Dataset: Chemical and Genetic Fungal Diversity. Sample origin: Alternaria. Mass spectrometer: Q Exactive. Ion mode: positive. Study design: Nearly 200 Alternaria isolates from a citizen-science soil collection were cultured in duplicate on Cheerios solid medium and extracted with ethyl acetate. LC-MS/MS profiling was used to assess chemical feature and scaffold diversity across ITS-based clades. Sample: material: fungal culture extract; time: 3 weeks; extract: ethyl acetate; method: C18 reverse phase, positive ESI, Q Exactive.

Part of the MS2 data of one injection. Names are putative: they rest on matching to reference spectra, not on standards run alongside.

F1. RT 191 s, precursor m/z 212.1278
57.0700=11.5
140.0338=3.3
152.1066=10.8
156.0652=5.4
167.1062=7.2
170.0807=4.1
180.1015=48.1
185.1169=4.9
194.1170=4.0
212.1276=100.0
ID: C11H18NO3+; most likely C11H17NO3 as [M+H]+. No structure assigned.
Peak assignments: 57.0700 C4H9+ | 140.0338 C6H6NO3+ (C5H12 lost) | 152.1066 C9H14NO+ (C2H4O2 lost) | 156.0652 C7H10NO3+ (C4H8 lost) | 167.1062 C10H15O2+ (CH3NO lost) | 170.0807 C8H12NO3+ (C3H6 lost) | 180.1015 C10H14NO2+ (CH4O lost) | 185.1169 C10H17O3+ (HCN lost) | 194.1170 C11H16NO2+ (H2O lost) | 212.1276 C11H18NO3+ (precursor)

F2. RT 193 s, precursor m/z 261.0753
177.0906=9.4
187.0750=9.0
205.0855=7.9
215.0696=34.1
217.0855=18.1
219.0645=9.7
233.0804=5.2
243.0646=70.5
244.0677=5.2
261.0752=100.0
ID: C14H13O5+; most likely C14H12O5 as [M+H]+. No structure assigned.
Peak assignments: 177.0906 C11H13O2+ (C3O3 lost) | 187.0750 C12H11O2+ (C2H2O3 lost) | 205.0855 C12H13O3+ (C2O2 lost) | 215.0696 C13H11O3+ (CH2O2 lost) | 217.0855 C13H13O3+ (CO2 lost) | 219.0645 C12H11O4+ (C2H2O lost) | 233.0804 C13H13O4+ (CO lost) | 243.0646 C14H11O4+ (H2O lost) | 261.0752 C14H13O5+ (precursor)

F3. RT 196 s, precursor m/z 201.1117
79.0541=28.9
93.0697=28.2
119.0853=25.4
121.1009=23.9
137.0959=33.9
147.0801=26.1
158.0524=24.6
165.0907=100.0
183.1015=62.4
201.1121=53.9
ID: Ion formula C10H17O4+; adduct and structure open.
Peak assignments: 79.0541 C6H7+ | 93.0697 C7H9+ | 119.0853 C9H11+ (CH6O4 lost) | 137.0959 C9H13O+ (CH2O2 + H2O lost) | 147.0801 C10H11O+ (3 H2O lost) | 165.0907 C10H13O2+ (2 H2O lost) | 183.1015 C10H15O3+ (H2O lost) | 201.1121 C10H17O4+ (precursor)

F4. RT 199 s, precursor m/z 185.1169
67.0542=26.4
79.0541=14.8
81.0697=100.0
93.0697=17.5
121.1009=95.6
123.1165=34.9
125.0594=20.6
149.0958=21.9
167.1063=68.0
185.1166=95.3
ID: C10H17O3+; most likely C10H16O3 as [M+H]+. No structure assigned.
Peak assignments: 67.0542 C5H7+ | 79.0541 C6H7+ | 81.0697 C6H9+ | 93.0697 C7H9+ (C3H8O3 lost) | 123.1165 C9H15+ (CH2O3 lost) | 125.0594 C7H9O2+ (C3H8O lost) | 149.0958 C10H13O+ (2 H2O lost) | 167.1063 C10H15O2+ (H2O lost) | 185.1166 C10H17O3+ (precursor)

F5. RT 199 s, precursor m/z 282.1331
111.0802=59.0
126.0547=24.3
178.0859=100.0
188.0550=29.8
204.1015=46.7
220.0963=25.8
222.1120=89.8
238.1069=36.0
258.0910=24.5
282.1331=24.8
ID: C14H20NO5+; most likely C14H19NO5 as [M+H]+. No structure assigned.
Peak assignments: 111.0802 C7H11O+ | 126.0547 C6H8NO2+ | 178.0859 C10H12NO2+ | 188.0550 C7H10NO5+ (C7H10 lost) | 204.1015 C12H14NO2+ (C2H6O3 lost) | 220.0963 C12H14NO3+ (C2H6O2 lost) | 222.1120 C12H16NO3+ (C2H4O2 lost) | 238.1069 C12H16NO4+ (C2H4O lost) | 282.1331 C14H20NO5+ (precursor)

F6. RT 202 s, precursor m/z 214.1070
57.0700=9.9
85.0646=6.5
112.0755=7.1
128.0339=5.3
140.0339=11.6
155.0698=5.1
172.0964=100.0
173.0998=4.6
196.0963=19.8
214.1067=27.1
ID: Ion formula C10H16NO4+; adduct and structure open. Possibly formed in the source.
Peak assignments: 57.0700 C4H9+ | 85.0646 C5H9O+ | 112.0755 C6H10NO+ | 128.0339 C5H6NO3+ (C5H10O lost) | 140.0339 C6H6NO3+ (C4H10O lost) | 155.0698 C8H11O3+ (C2H5NO lost) | 172.0964 C8H14NO3+ (C2H2O lost) | 196.0963 C10H14NO3+ (H2O lost) | 214.1067 C10H16NO4+ (precursor)

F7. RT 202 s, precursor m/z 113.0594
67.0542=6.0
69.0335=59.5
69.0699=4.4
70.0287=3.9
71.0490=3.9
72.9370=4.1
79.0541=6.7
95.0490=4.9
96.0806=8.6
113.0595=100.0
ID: Ion formula C6H9O2+; adduct and structure open.
Candidates for C6H10O3 [M+H-H2O]+, with the chance of each: (Hydroxyethyl)methacrylate, C=C(C)C(=O)OCCO (0.38) | other (0.62)
Peak assignments: 67.0542 C5H7+ (CH2O2 lost) | 69.0335 C4H5O+ (C2H4O lost) | 69.0699 C5H9+ (CO2 lost) | 71.0490 C4H7O+ (C2H2O lost) | 95.0490 C6H7O+ (H2O lost) | 113.0595 C6H9O2+ (precursor)

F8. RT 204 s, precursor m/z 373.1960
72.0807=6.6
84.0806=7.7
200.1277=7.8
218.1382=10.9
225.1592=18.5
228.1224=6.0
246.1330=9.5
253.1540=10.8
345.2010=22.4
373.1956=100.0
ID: C17H29N2O7+; most likely C17H28N2O7 as [M+H]+. No structure assigned.
Peak assignments: 72.0807 C4H10N+ | 84.0806 C5H10N+ | 200.1277 C10H18NO3+ | 218.1382 C10H20NO4+ | 225.1592 C12H21N2O2+ | 228.1224 C11H18NO4+ | 246.1330 C11H20NO5+ | 253.1540 C13H21N2O3+ | 345.2010 C16H29N2O6+ (CO lost) | 373.1956 C17H29N2O7+ (precursor)

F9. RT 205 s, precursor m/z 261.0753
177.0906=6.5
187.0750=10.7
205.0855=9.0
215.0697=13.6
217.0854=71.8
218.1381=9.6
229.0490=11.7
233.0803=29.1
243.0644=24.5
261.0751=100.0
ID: Ion formula C14H13O5+; adduct and structure open.
Peak assignments: 177.0906 C11H13O2+ (C3O3 lost) | 187.0750 C12H11O2+ (C2H2O3 lost) | 205.0855 C12H13O3+ (C2O2 lost) | 215.0697 C13H11O3+ (CH2O2 lost) | 217.0854 C13H13O3+ (CO2 lost) | 229.0490 C13H9O4+ (CH4O lost) | 233.0803 C13H13O4+ (CO lost) | 243.0644 C14H11O4+ (H2O lost) | 261.0751 C14H13O5+ (precursor)

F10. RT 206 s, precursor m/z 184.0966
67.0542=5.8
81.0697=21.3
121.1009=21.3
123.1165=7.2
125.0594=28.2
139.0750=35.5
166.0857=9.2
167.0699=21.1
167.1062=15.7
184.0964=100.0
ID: C9H14NO3+; most likely C9H13NO3 as [M+H]+. No structure assigned.
Candidates for C9H13NO3 [M+H]+, with the chance of each: 3-Aipta, CC(=O)C1=C(O)C(C(C)C)NC1=O (0.20) | other (0.80)
Peak assignments: 67.0542 C5H7+ | 81.0697 C6H9+ | 125.0594 C7H9O2+ (C2H5NO lost) | 139.0750 C8H11O2+ (CH3NO lost) | 166.0857 C9H12NO2+ (H2O lost) | 167.0699 C9H11O3+ (NH3 lost) | 184.0964 C9H14NO3+ (precursor)

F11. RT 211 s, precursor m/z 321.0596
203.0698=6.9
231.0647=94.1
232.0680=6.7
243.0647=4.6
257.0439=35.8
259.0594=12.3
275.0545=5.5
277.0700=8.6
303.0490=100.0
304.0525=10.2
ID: C15H13O8+; most likely C15H12O8 as [M+H]+. No structure assigned.
Candidates for C15H12O8 [M+H]+, with the chance of each: alternarian acid, COc1cc(O)c(C(=O)O)c(-c2c(C)cc(C(=O)O)oc2=O)c1 (0.30) | Alternatain B, COc1cc(O)c(C(=O)O)c(-c2cc(=O)oc(C(=O)O)c2C)c1 (0.07) | COc1cc(O)c(C(=O)O)c(-c2c(C)cc(=O)oc2C(=O)O)c1 (0.04) | COc1cc(O)cc(-c2c(C)cc(C(=O)O)oc2=O)c1C(=O)O (0.04) | COc1cc(O)c2c(=O)oc(C(=O)O)c(C(C)=CC(=O)O)c2c1 (0.03) | other (0.52)
Peak assignments: 203.0698 C12H11O3+ | 231.0647 C13H11O4+ (C2H2O4 lost) | 243.0647 C14H11O4+ (CH2O4 lost) | 257.0439 C14H9O5+ (CH2O2 + H2O lost) | 259.0594 C14H11O5+ (CH2O3 lost) | 275.0545 C14H11O6+ (CH2O2 lost) | 277.0700 C14H13O6+ (CO2 lost) | 303.0490 C15H11O7+ (H2O lost)

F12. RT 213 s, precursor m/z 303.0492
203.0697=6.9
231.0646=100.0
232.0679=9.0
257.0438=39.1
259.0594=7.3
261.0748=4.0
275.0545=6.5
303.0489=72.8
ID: Ion formula C15H11O7+; adduct and structure open.
Peak assignments: 203.0697 C12H11O3+ (C3O4 lost) | 231.0646 C13H11O4+ (C2O3 lost) | 257.0438 C14H9O5+ (CH2O2 lost) | 259.0594 C14H11O5+ (CO2 lost) | 275.0545 C14H11O6+ (CO lost) | 303.0489 C15H11O7+ (precursor)

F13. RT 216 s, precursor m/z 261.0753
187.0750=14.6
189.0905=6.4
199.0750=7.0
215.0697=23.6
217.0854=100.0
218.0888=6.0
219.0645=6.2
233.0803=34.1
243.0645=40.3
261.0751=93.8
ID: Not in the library, but it fragments like Genoketide A1 (CC(=O)Cc1cc2cccc(O)c2c(O)c1C(C)=O) offset by +1.9793 = +O -CH2. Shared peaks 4, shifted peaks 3. Ion C14H13O5+, neutral C14H12O5. The link is tentative.
Peak assignments: 187.0750 C12H11O2+ (C2H2O3 lost) | 199.0750 C13H11O2+ (CH2O3 lost) | 215.0697 C13H11O3+ (CH2O2 lost) | 217.0854 C13H13O3+ (CO2 lost) | 219.0645 C12H11O4+ (C2H2O lost) | 243.0645 C14H11O4+ (H2O lost) | 261.0751 C14H13O5+ (precursor)

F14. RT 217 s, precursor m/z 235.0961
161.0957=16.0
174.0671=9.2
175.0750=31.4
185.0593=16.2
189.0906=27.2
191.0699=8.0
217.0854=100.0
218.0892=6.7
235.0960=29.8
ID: Ion formula C13H15O4+; adduct and structure open.
Peak assignments: 161.0957 C11H13O+ (C2H2O3 lost) | 175.0750 C11H11O2+ (C2H4O2 lost) | 185.0593 C12H9O2+ (CH6O2 lost) | 189.0906 C12H13O2+ (CH2O2 lost) | 191.0699 C11H11O3+ (C2H4O lost) | 217.0854 C13H13O3+ (H2O lost) | 235.0960 C13H15O4+ (precursor)

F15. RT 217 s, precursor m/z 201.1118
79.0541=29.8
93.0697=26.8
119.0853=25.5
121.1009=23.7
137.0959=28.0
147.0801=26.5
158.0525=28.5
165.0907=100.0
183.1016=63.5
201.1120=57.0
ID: Ion formula C10H17O4+; adduct and structure open.
Peak assignments: 79.0541 C6H7+ | 93.0697 C7H9+ | 119.0853 C9H11+ (CH6O4 lost) | 137.0959 C9H13O+ (CH2O2 + H2O lost) | 147.0801 C10H11O+ (3 H2O lost) | 165.0907 C10H13O2+ (2 H2O lost) | 183.1016 C10H15O3+ (H2O lost) | 201.1120 C10H17O4+ (precursor)

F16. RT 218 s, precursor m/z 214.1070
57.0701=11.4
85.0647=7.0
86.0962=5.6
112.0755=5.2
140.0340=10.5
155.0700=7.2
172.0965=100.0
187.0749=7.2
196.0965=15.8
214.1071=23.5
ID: C10H16NO4+; most likely C10H15NO4 as [M+H]+. No structure assigned.
Peak assignments: 57.0701 C4H9+ | 85.0647 C5H9O+ | 86.0962 C5H12N+ | 112.0755 C6H10NO+ | 140.0340 C6H6NO3+ (C4H10O lost) | 155.0700 C8H11O3+ (C2H5NO lost) | 172.0965 C8H14NO3+ (C2H2O lost) | 196.0965 C10H14NO3+ (H2O lost) | 214.1071 C10H16NO4+ (precursor)

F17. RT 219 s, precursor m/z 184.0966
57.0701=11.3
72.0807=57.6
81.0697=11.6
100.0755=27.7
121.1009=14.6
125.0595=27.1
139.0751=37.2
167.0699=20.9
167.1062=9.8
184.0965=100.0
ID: C9H14NO3+; most likely C9H13NO3 as [M+H]+. No structure assigned.
Candidates for C9H13NO3 [M+H]+, with the chance of each: 3-Aipta, CC(=O)C1=C(O)C(C(C)C)NC1=O (0.25) | 5-ethyl-3-(1-hydroxyethylidene)piperidine-2,4-dione, CCC1CNC(=O)C(=C(C)O)C1=O (0.09) | other (0.66)
Peak assignments: 57.0701 C4H9+ | 72.0807 C4H10N+ | 81.0697 C6H9+ | 100.0755 C5H10NO+ (C4H4O2 lost) | 125.0595 C7H9O2+ (C2H5NO lost) | 139.0751 C8H11O2+ (CH3NO lost) | 167.0699 C9H11O3+ (NH3 lost) | 184.0965 C9H14NO3+ (precursor)

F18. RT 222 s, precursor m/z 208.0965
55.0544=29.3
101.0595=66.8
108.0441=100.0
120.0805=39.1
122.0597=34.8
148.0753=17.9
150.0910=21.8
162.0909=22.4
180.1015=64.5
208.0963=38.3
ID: Ion formula C11H14NO3+; adduct and structure open.
Peak assignments: 55.0544 C4H7+ | 101.0595 C5H9O2+ | 108.0441 C6H6NO+ | 120.0805 C8H10N+ (C3H4O3 lost) | 122.0597 C7H8NO+ (C4H6O2 lost) | 148.0753 C9H10NO+ (C2H4O2 lost) | 150.0910 C9H12NO+ (C2H2O2 lost) | 162.0909 C10H12NO+ (CH2O2 lost) | 180.1015 C10H14NO2+ (CO lost) | 208.0963 C11H14NO3+ (precursor)

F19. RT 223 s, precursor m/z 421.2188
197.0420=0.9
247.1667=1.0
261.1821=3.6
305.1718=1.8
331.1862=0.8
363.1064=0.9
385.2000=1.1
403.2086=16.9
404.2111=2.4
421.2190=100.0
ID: C21H34NaO7+; most likely C21H34O7 as [M+Na]+. No structure assigned.
Peak assignments: 197.0420 C7H10NaO5+ | 247.1667 C14H24NaO2+ | 261.1821 C15H26NaO2+ | 305.1718 C16H26NaO4+ | 331.1862 C18H28NaO4+ (C3H6O3 lost) | 403.2086 C21H32NaO6+ (H2O lost) | 421.2190 C21H34NaO7+ (precursor)

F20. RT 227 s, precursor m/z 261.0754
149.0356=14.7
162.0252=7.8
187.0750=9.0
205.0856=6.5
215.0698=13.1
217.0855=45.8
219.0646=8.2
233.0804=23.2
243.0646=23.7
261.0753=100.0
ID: C14H13O5+; most likely C14H12O5 as [M+H]+. No structure assigned.
Candidates, with the chance of each: 1-deoxyrubralactone, COc1cc(O)c2c(=O)oc3c(c2c1)C(C)CC3=O as [M+H]+ (0.18) | Alternarienonic acid, COc1cc(O)c(C(=O)O)c(C2=C(C)CC(O)C2=O)c1 as [M+H-H2O]+ (0.07) | other (0.75)
Peak assignments: 187.0750 C12H11O2+ (C2H2O3 lost) | 205.0856 C12H13O3+ (C2O2 lost) | 215.0698 C13H11O3+ (CH2O2 lost) | 217.0855 C13H13O3+ (CO2 lost) | 219.0646 C12H11O4+ (C2H2O lost) | 233.0804 C13H13O4+ (CO lost) | 243.0646 C14H11O4+ (H2O lost) | 261.0753 C14H13O5+ (precursor)

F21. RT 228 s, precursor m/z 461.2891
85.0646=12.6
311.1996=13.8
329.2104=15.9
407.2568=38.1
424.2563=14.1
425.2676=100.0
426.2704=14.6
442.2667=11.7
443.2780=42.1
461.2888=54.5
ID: Ion formula C27H41O6+; adduct and structure open.
Peak assignments: 85.0646 C5H9O+ | 311.1996 C21H27O2+ | 329.2104 C21H29O3+ | 407.2568 C27H35O3+ (3 H2O lost) | 425.2676 C27H37O4+ (2 H2O lost) | 443.2780 C27H39O5+ (H2O lost) | 461.2888 C27H41O6+ (precursor)

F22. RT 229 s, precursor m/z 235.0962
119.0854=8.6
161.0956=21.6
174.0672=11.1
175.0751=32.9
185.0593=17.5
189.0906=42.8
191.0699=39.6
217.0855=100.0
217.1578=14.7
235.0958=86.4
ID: C13H15O4+; most likely C13H14O4 as [M+H]+. No structure assigned.
Peak assignments: 119.0854 C9H11+ | 161.0956 C11H13O+ (C2H2O3 lost) | 174.0672 C11H10O2+• | 175.0751 C11H11O2+ (C2H4O2 lost) | 185.0593 C12H9O2+ (CH6O2 lost) | 189.0906 C12H13O2+ (CH2O2 lost) | 191.0699 C11H11O3+ (C2H4O lost) | 217.0855 C13H13O3+ (H2O lost) | 235.0958 C13H15O4+ (precursor)

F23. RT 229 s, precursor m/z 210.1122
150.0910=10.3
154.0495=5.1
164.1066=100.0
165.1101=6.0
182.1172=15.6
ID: Ion formula C11H16NO3+; adduct and structure open.
Peak assignments: 150.0910 C9H12NO+ (C2H4O2 lost) | 154.0495 C7H8NO3+ (C4H8 lost) | 164.1066 C10H14NO+ (CH2O2 lost) | 182.1172 C10H16NO2+ (CO lost)

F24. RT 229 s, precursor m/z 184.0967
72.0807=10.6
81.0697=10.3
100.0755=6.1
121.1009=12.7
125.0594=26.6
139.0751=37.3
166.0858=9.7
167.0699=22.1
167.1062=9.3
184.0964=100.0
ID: C9H14NO3+; most likely C9H13NO3 as [M+H]+. No structure assigned.
Candidates for C9H13NO3 [M+H]+, with the chance of each: 3-Aipta, CC(=O)C1=C(O)C(C(C)C)NC1=O (0.15) | other (0.85)
Peak assignments: 72.0807 C4H10N+ | 81.0697 C6H9+ | 100.0755 C5H10NO+ (C4H4O2 lost) | 125.0594 C7H9O2+ (C2H5NO lost) | 139.0751 C8H11O2+ (CH3NO lost) | 166.0858 C9H12NO2+ (H2O lost) | 167.0699 C9H11O3+ (NH3 lost) | 184.0964 C9H14NO3+ (precursor)

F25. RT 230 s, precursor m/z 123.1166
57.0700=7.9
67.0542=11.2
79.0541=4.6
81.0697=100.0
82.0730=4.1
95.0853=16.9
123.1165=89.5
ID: Ion formula C9H15+; adduct and structure open.
Peak assignments: 57.0700 C4H9+ (C5H6 lost) | 67.0542 C5H7+ (C4H8 lost) | 79.0541 C6H7+ (C3H8 lost) | 81.0697 C6H9+ (C3H6 lost) | 95.0853 C7H11+ (C2H4 lost) | 123.1165 C9H15+ (precursor)

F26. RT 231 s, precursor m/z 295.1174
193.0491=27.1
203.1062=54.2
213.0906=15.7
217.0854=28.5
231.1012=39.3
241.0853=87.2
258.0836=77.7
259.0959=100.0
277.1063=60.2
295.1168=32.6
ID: C15H19O6+; most likely C15H18O6 as [M+H]+. No structure assigned.
Candidates for C15H18O6 [M+H]+, with the chance of each: COc1cc(O)c2c(c1)C1CC(O)C(O)CC1(C)OC2=O (0.29) | Scytalol A, COc1cc(O)c2c(c1)C(O)C1CC(C)(O)OCC1C2=O (0.03) | other (0.68)
Peak assignments: 193.0491 C10H9O4+ | 203.1062 C13H15O2+ (C2H4O4 lost) | 213.0906 C14H13O2+ (CH6O4 lost) | 217.0854 C13H13O3+ (C2H6O3 lost) | 231.1012 C14H15O3+ (CH2O2 + H2O lost) | 241.0853 C15H13O3+ (3 H2O lost) | 259.0959 C15H15O4+ (2 H2O lost) | 277.1063 C15H17O5+ (H2O lost) | 295.1168 C15H19O6+ (precursor)

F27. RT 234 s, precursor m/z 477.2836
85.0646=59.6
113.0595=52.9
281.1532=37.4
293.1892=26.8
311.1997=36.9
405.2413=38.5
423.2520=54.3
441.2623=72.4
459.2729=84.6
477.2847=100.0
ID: Ion formula C27H41O7+; adduct and structure open.
Peak assignments: 85.0646 C5H9O+ | 113.0595 C6H9O2+ | 311.1997 C21H27O2+ | 405.2413 C27H33O3+ (H8O4 lost) | 423.2520 C27H35O4+ (3 H2O lost) | 441.2623 C27H37O5+ (2 H2O lost) | 459.2729 C27H39O6+ (H2O lost) | 477.2847 C27H41O7+ (precursor)

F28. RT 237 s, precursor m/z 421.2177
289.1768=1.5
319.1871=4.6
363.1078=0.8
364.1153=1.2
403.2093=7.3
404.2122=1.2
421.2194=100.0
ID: C21H34NaO7+; most likely C21H34O7 as [M+Na]+. No structure assigned.
Peak assignments: 289.1768 C16H26NaO3+ | 319.1871 C17H28NaO4+ | 403.2093 C21H32NaO6+ (H2O lost) | 421.2194 C21H34NaO7+ (precursor)

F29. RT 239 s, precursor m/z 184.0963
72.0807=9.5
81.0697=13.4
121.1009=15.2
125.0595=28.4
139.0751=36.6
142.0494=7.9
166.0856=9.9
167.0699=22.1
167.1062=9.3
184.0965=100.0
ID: C9H14NO3+; most likely C9H13NO3 as [M+H]+. No structure assigned.
Candidates for C9H13NO3 [M+H]+, with the chance of each: 3-Aipta, CC(=O)C1=C(O)C(C(C)C)NC1=O (0.20) | other (0.80)
Peak assignments: 72.0807 C4H10N+ | 81.0697 C6H9+ | 125.0595 C7H9O2+ (C2H5NO lost) | 139.0751 C8H11O2+ (CH3NO lost) | 142.0494 C6H8NO3+ (C3H6 lost) | 166.0856 C9H12NO2+ (H2O lost) | 167.0699 C9H11O3+ (NH3 lost) | 184.0965 C9H14NO3+ (precursor)

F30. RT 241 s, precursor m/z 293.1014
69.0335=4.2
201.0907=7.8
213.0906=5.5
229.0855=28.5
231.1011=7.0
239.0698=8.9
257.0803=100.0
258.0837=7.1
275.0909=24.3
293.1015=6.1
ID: Neutral formula C15H16O6 ([M+H]+); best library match Altenuene, SMILES COc1cc(O)c2c(c1)C1=CC(O)C(O)CC1(C)OC2=O. (Organoheterocyclic compounds > Benzopyrans).
Peak assignments: 201.0907 C13H13O2+ (C2H4O4 lost) | 213.0906 C14H13O2+ (CH4O4 lost) | 229.0855 C14H13O3+ (CH2O2 + H2O lost) | 231.1011 C14H15O3+ (CH2O3 lost) | 239.0698 C15H11O3+ (3 H2O lost) | 257.0803 C15H13O4+ (2 H2O lost) | 275.0909 C15H15O5+ (H2O lost) | 293.1015 C15H17O6+ (precursor)

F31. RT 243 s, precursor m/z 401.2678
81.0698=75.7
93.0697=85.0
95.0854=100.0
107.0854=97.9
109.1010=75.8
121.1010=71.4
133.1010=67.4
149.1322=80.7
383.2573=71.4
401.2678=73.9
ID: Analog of terpestacin (CC1=CCC2(C)C(=O)C(=O)C(=C(C)CO)C2CCC(C)C(O)CCC(C)=CCC1); mass difference -2.0157, -H2. 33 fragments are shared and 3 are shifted. So [M+H]+ of C25H36O4. Probably two fewer hydrogens (one more ring or double bond); the site is not known. Treat the relationship as a lead only.
Peak assignments: 81.0698 C6H9+ | 93.0697 C7H9+ | 95.0854 C7H11+ | 107.0854 C8H11+ | 109.1010 C8H13+ | 133.1010 C10H13+ | 149.1322 C11H17+ | 383.2573 C25H35O3+ (H2O lost) | 401.2678 C25H37O4+ (precursor)

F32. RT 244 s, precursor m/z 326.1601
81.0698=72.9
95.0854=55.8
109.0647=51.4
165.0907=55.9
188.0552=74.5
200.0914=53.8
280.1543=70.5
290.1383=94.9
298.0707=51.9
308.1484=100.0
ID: Ion formula C16H24NO6+; adduct and structure open.
Peak assignments: 81.0698 C6H9+ | 95.0854 C7H11+ | 109.0647 C7H9O+ | 165.0907 C10H13O2+ | 188.0552 C7H10NO5+ | 200.0914 C9H14NO4+ | 280.1543 C15H22NO4+ (CH2O2 lost) | 290.1383 C16H20NO4+ (2 H2O lost) | 308.1484 C16H22NO5+ (H2O lost)

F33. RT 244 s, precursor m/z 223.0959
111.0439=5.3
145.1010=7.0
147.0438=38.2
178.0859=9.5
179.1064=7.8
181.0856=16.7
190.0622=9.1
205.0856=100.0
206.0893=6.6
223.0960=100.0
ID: C12H15O4+; most likely C12H14O4 as [M+H]+. No structure assigned.
Peak assignments: 111.0439 C6H7O2+ | 145.1010 C11H13+ (CH2O4 lost) | 147.0438 C9H7O2+ (C3H8O2 lost) | 179.1064 C11H15O2+ (CO2 lost) | 181.0856 C10H13O3+ (C2H2O lost) | 205.0856 C12H13O3+ (H2O lost) | 223.0960 C12H15O4+ (precursor)

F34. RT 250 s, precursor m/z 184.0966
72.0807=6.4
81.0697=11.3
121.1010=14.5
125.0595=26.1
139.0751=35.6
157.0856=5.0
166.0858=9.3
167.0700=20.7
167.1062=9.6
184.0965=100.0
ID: C9H14NO3+; most likely C9H13NO3 as [M+H]+. No structure assigned.
Candidates for C9H13NO3 [M+H]+, with the chance of each: 3-Aipta, CC(=O)C1=C(O)C(C(C)C)NC1=O (0.20) | other (0.80)
Peak assignments: 72.0807 C4H10N+ | 81.0697 C6H9+ | 125.0595 C7H9O2+ (C2H5NO lost) | 139.0751 C8H11O2+ (CH3NO lost) | 157.0856 C8H13O3+ (HCN lost) | 166.0858 C9H12NO2+ (H2O lost) | 167.0700 C9H11O3+ (NH3 lost) | 184.0965 C9H14NO3+ (precursor)

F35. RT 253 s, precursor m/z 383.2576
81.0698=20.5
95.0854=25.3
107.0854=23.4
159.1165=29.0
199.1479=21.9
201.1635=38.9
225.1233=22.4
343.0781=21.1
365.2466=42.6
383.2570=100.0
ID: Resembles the [M+H-H2O]+ spectrum of 9-acetyl-17-hydroxy-10,14-dimethyl-20-oxahexacyclo[11.9.0.0<2,10>.0<4,9>.0<14, 19>.0<19,21>]docosane (CC(=O)C12CCCCC1CC1C3CC4OC45CC(O)CCC5(C)C3CCC12C, m/z 369.2788); the precursor differs by +O -H2. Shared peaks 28, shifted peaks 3. Ion formula C25H35O3+. Treat the relationship as a lead only.
Peak assignments: 81.0698 C6H9+ | 95.0854 C7H11+ | 107.0854 C8H11+ | 159.1165 C12H15+ | 199.1479 C15H19+ | 201.1635 C15H21+ | 365.2466 C25H33O2+ (H2O lost) | 383.2570 C25H35O3+ (precursor)

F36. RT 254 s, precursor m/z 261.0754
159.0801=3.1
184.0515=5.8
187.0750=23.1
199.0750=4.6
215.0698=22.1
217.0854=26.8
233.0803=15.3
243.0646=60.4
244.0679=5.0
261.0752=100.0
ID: C14H13O5+; most likely C14H12O5 as [M+H]+. No structure assigned.
Candidates, with the chance of each: 1-deoxyrubralactone, COc1cc(O)c2c(=O)oc3c(c2c1)C(C)CC3=O as [M+H]+ (0.09) | Alternarienonic acid, COc1cc(O)c(C(=O)O)c(C2=C(C)CC(O)C2=O)c1 as [M+H-H2O]+ (0.07) | other (0.84)
Peak assignments: 159.0801 C11H11O+ | 187.0750 C12H11O2+ (C2H2O3 lost) | 199.0750 C13H11O2+ (CH2O3 lost) | 215.0698 C13H11O3+ (CH2O2 lost) | 217.0854 C13H13O3+ (CO2 lost) | 233.0803 C13H13O4+ (CO lost) | 243.0646 C14H11O4+ (H2O lost) | 261.0752 C14H13O5+ (precursor)

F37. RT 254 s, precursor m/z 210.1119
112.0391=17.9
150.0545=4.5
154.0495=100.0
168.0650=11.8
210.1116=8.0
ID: Ion formula C11H16NO3+; adduct and structure open.
Peak assignments: 112.0391 C5H6NO2+ (C6H10O lost) | 150.0545 C8H8NO2+ (C3H8O lost) | 154.0495 C7H8NO3+ (C4H8 lost) | 168.0650 C8H10NO3+ (C3H6 lost) | 210.1116 C11H16NO3+ (precursor)

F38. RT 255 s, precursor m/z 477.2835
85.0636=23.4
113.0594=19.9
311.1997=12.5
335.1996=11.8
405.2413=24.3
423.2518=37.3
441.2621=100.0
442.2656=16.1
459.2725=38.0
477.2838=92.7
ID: Ion formula C27H41O7+; adduct and structure open.
Peak assignments: 85.0636 C5H9O+ | 113.0594 C6H9O2+ | 311.1997 C21H27O2+ | 405.2413 C27H33O3+ (H8O4 lost) | 423.2518 C27H35O4+ (3 H2O lost) | 441.2621 C27H37O5+ (2 H2O lost) | 459.2725 C27H39O6+ (H2O lost) | 477.2838 C27H41O7+ (precursor)
